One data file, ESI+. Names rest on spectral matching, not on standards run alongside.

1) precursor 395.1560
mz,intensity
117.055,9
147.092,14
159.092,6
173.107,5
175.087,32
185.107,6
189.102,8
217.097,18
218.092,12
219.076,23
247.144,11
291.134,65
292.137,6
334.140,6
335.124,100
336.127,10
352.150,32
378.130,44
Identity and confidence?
Ion formula C17H23N4O7+; adduct and structure open. RT = 2.2 min.
Annotated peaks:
- 117.055 C5H9O3+
- 147.092 C9H11N2+
- 159.092 C10H11N2+
- 173.107 C11H13N2+
- 175.087 C10H11N2O+
- 185.107 C12H13N2+
- 189.102 C11H13N2O+
- 217.097 C12H13N2O2+
- 218.092 C11H12N3O2+
- 219.076 C11H11N2O3+
- 247.144 C14H19N2O2+
- 291.134 C15H19N2O4+
- 334.140 C16H20N3O5+ (CH3NO2 lost)
- 335.124 C16H19N2O6+ (CH4N2O lost)
- 352.150 C16H22N3O6+ (HNCO lost)
- 378.130 C17H20N3O7+ (NH3 lost)

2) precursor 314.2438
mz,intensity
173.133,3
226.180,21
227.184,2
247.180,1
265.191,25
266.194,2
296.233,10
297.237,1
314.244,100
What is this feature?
Ion C16H32N3O3+; neutral C16H31N3O3, RDBE 3; structure open. RT = 3.0 min.
Annotated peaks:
- 173.133 C13H17+
- 226.180 C13H24NO2+ (C3H8N2O lost)
- 247.180 C15H23N2O+ (CH9NO2 lost)
- 265.191 C15H25N2O2+ (CH7NO lost)
- 296.233 C16H30N3O2+ (H2O lost)
- 314.244 C16H32N3O3+ (precursor)

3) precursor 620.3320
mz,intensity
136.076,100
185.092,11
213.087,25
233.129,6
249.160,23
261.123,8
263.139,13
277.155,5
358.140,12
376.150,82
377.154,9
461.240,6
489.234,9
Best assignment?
C30H46N5O9+; most likely C30H45N5O9 as [M+H]+. No structure assigned. RT = 3.3 min.
Annotated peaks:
- 136.076 C8H10NO+
- 185.092 C8H13N2O3+
- 213.087 C9H13N2O4+
- 233.129 C13H17N2O2+
- 249.160 C14H21N2O2+
- 261.123 C14H17N2O3+
- 263.139 C14H19N2O3+
- 277.155 C15H21N2O3+
- 358.140 C18H20N3O5+
- 376.150 C18H22N3O6+
- 461.240 C23H33N4O6+
- 489.234 C24H33N4O7+

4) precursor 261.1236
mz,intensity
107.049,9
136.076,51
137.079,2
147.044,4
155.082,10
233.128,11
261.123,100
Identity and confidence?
Level 3: C14H16N2O3 | [M+H]+ | cyclo(tyrosyl-prolyl) or isomer | O=C1NC(Cc2ccc(O)cc2)C(=O)N2CCCC12. RT = 1.5 min.
Annotated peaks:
- 107.049 C7H7O+
- 136.076 C8H10NO+
- 147.044 C9H7O2+
- 155.082 C7H11N2O2+
- 233.128 C13H17N2O2+ (CO lost)
- 261.123 C14H17N2O3+ (precursor)

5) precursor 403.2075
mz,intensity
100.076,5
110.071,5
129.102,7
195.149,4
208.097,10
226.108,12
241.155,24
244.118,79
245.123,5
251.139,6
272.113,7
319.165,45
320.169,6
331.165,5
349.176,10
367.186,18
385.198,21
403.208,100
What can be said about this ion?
C18H31N2O8+; most likely C18H30N2O8 as [M+H]+. No structure assigned. RT = 1.9 min.
Annotated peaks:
- 100.076 C5H10NO+
- 129.102 C6H13N2O+
- 195.149 C11H19N2O+
- 208.097 C11H14NO3+
- 226.108 C11H16NO4+
- 241.155 C12H21N2O3+
- 244.118 C11H18NO5+
- 251.139 C13H19N2O3+
- 272.113 C12H18NO6+
- 319.165 C17H23N2O4+ (CH8O4 lost)
- 331.165 C18H23N2O4+ (H8O4 lost)
- 349.176 C18H25N2O5+ (3 H2O lost)
- 367.186 C18H27N2O6+ (2 H2O lost)
- 385.198 C18H29N2O7+ (H2O lost)
- 403.208 C18H31N2O8+ (precursor)

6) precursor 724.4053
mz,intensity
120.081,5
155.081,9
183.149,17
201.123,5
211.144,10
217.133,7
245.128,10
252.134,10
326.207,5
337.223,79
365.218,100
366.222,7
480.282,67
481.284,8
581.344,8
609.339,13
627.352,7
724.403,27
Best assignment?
C37H54N7O8+; most likely C37H53N7O8 as [M+H]+. No structure assigned. Likely class: Polypeptides. RT = 3.6 min.
Chance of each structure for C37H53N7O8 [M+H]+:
- 0.15 CCC(C)C(NC(=O)C1CCCN1C(=O)CNC(=O)C1CCCN1C(=O)C(Cc1ccccc1)NC(=O)C1CCCN1)C(=O)N1CCCC1C(=O)O (in silico)
- 0.03 CC(C)CC(NC(=O)C1CCCN1C(=O)CNC(=O)C1CCCN1C(=O)C(Cc1ccccc1)NC(=O)C1CCCN1)C(=O)N1CCCC1C(=O)O (in silico)
- 0.82 not listed
Annotated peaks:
- 120.081 C8H10N+
- 155.081 C7H11N2O2+
- 183.149 C10H19N2O+
- 201.123 C9H17N2O3+
- 211.144 C11H19N2O2+
- 217.133 C13H17N2O+
- 245.128 C14H17N2O2+
- 252.134 C12H18N3O3+
- 480.282 C23H38N5O6+
- 581.344 C31H45N6O5+
- 609.339 C32H45N6O6+
- 627.352 C32H47N6O7+ (C5H7NO lost)
- 724.403 C37H54N7O8+ (precursor)

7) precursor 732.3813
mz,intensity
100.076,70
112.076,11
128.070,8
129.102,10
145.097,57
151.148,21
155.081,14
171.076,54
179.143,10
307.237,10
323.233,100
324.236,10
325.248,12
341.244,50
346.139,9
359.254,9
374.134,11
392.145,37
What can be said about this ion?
C36H54N5O11+; most likely C36H53N5O11 as [M+H]+. No structure assigned. Likely class: Carboxylic acids and derivatives. RT = 6.0 min.
Annotated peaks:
- 100.076 C5H10NO+
- 112.076 C6H10NO+
- 128.070 C6H10NO2+
- 129.102 C6H13N2O+
- 145.097 C6H13N2O2+
- 151.148 C11H19+
- 155.081 C7H11N2O2+
- 171.076 C7H11N2O3+
- 179.143 C12H19O+
- 307.237 C18H31N2O2+
- 323.233 C18H31N2O3+
- 325.248 C18H33N2O3+
- 341.244 C18H33N2O4+
- 346.139 C17H20N3O5+
- 359.254 C18H35N2O5+
- 374.134 C18H20N3O6+

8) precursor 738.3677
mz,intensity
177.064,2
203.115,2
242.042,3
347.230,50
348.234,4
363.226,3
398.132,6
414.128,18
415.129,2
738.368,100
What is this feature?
C36H53N5NaO10+; most likely C36H53N5O10 as [M+Na]+. No structure assigned. Likely class: Carboxylic acids and derivatives. RT = 6.0 min.
Chance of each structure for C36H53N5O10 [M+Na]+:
- 0.30 amamistatin B, CCCCCCCC(OC(=O)C(CCCCN(O)C=O)NC(=O)c1nc(-c2ccccc2O)oc1C)C(C)(C)C(=O)NC1CCCCN(O)C1=O
- 0.03 CCCCCCCCC(OC(=O)C(CCCCN(O)C=O)NC(=O)c1nc(-c2ccccc2O)oc1C)C(C)C(=O)NC1CCCCN(O)C1=O (in silico)
- 0.67 not listed
Annotated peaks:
- 177.064 C7H10N2NaO2+
- 203.115 C10H16N2NaO+
- 738.368 C36H53N5NaO10+ (precursor)

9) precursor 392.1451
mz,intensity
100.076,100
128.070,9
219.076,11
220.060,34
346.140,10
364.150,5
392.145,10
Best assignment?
Tentative composition C18H22N3O7+. RT = 4.6 min.
Annotated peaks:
- 100.076 C5H10NO+
- 128.070 C6H10NO2+
- 219.076 C11H11N2O3+
- 220.060 C11H10NO4+
- 346.140 C17H20N3O5+ (CH2O2 lost)
- 364.150 C17H22N3O6+ (CO lost)
- 392.145 C18H22N3O7+ (precursor)

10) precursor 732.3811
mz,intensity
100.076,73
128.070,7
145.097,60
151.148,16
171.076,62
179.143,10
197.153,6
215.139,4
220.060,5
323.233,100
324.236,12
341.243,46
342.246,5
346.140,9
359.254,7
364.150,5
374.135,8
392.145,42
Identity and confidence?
C36H54N5O11+; most likely C36H53N5O11 as [M+H]+. No structure assigned. Likely class: Carboxylic acids and derivatives. RT = 5.8 min.
Annotated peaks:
- 100.076 C5H10NO+
- 128.070 C6H10NO2+
- 145.097 C6H13N2O2+
- 151.148 C11H19+
- 171.076 C7H11N2O3+
- 179.143 C12H19O+
- 197.153 C12H21O2+
- 215.139 C10H19N2O3+
- 220.060 C11H10NO4+
- 323.233 C18H31N2O3+
- 341.243 C18H33N2O4+
- 346.140 C17H20N3O5+
- 359.254 C18H35N2O5+
- 364.150 C17H22N3O6+
- 374.135 C18H20N3O6+

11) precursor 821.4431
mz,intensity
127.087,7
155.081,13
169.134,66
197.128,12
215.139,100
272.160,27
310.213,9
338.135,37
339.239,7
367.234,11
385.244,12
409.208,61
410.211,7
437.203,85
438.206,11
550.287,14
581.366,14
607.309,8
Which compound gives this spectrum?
C38H61N8O12+; most likely C38H60N8O12 as [M+H]+. No structure assigned. RT = 3.5 min.
Chance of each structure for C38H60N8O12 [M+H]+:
- 0.20 CC(C)CC(NC(=O)C(NC(=O)C1CCCN1C(=O)C(CCC(=O)O)NC(=O)C1CCC(=O)N1)C(C)C)C(=O)NCC(=O)N1CCCC1C(=O)NC(C(=O)O)C(C)C (in silico)
- 0.80 not listed
Annotated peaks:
- 127.087 C6H11N2O+
- 155.081 C7H11N2O2+
- 169.134 C9H17N2O+
- 197.128 C10H17N2O2+
- 215.139 C10H19N2O3+
- 310.213 C16H28N3O3+

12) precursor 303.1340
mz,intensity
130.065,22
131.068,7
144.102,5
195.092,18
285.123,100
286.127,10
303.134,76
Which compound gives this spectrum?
Ion formula C16H19N2O4+; adduct and structure open. RT = 1.9 min.
Chance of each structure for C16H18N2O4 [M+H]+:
- 0.39 Aspergillspin B, OCC(O)C(O)CC(O)c1nccc2c1[nH]c1ccccc12
- 0.61 not listed
Annotated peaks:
- 130.065 C9H8N+
- 144.102 C7H14NO2+
- 195.092 C13H11N2+
- 285.123 C16H17N2O3+ (H2O lost)
- 303.134 C16H19N2O4+ (precursor)

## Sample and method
Species: Streptomyces sp.
MS platform: Q Exactive
Preparation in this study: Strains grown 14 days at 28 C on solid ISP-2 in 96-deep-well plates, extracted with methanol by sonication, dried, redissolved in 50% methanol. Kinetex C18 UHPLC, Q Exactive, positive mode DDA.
Extract: methanol
Material: culture extract
Medium: ISP-2 agar
Time: 14 days
Method: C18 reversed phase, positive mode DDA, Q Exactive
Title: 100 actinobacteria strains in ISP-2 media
